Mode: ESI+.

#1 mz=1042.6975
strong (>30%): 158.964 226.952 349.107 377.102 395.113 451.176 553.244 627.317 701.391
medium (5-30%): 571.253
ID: Unknown. RT 705 s.

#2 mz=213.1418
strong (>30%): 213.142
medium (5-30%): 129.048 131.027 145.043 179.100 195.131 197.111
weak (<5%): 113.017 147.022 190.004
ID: No confident match or formula. RT 742 s.

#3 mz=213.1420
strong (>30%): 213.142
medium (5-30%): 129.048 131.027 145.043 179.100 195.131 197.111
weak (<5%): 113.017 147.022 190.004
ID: Unassigned. RT 748 s.

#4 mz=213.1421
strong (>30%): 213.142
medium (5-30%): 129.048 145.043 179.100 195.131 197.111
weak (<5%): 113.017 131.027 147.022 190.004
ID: Not annotated. RT 731 s.

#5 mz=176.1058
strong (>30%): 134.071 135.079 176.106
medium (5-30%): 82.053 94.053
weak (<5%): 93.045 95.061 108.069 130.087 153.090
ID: Not annotated. RT 741 s.

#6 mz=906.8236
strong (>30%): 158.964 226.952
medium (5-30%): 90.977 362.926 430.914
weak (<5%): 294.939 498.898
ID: No annotation. RT 738 s.

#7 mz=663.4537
strong (>30%): 383.141 [C22H24O4P+] 439.203 [C26H32O4P+] 495.266 [C30H40O4P+] 551.329 [C34H48O4P+]
medium (5-30%): 327.078 607.391 [C38H56O4P+] 663.454 [C42H64O4P+ (precursor)]
ID: Putatively Tris(2,4-di-tert-butylphenyl)phosphate (C42H63O4P, [M+H]+): CC(C)(C)c1ccc(OP(=O)(Oc2ccc(C(C)(C)C)cc2C(C)(C)C)Oc2ccc(C(C)(C)C)cc2C(C)(C)C)c(C(C)(C)C)c1. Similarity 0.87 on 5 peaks. RT 762 s.

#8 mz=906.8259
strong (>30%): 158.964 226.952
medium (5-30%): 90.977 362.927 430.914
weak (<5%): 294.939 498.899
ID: Unknown. RT 739 s.

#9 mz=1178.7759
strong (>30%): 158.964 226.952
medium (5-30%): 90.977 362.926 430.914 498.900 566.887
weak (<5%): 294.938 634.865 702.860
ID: No confident match or formula. RT 751 s.

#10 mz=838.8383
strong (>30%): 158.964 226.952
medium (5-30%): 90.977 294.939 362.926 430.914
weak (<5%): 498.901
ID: Not annotated. RT 732 s.

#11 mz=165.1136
strong (>30%): 83.061 [C4H7N2+] 124.087 [C6H10N3+] 148.087 [C8H10N3+] 165.114 [C8H13N4+ (precursor)]
medium (5-30%): 97.077 [C5H9N2+] 107.061 [C6H7N2+] 122.071 [C6H8N3+] 123.092 [C7H11N2+] 125.095 138.102 [C7H12N3+]
ID: Composition C8H13N4+; not identified further. RT 745 s.

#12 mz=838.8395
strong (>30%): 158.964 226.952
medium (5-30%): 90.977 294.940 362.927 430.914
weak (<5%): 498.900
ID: Unassigned. RT 697 s.

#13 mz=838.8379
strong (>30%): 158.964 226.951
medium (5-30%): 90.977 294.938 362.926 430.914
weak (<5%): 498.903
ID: No confident match or formula. RT 724 s.

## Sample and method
Source: Mus musculus
Mass spectrometer: Q Exactive
Preparation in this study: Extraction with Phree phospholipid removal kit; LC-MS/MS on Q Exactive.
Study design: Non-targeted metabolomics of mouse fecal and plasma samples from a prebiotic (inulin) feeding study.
Material: plasma
Extract: Phree phospholipid removal kit
Treatment: inulin prebiotic
Title: Plasma and Fecal Samples
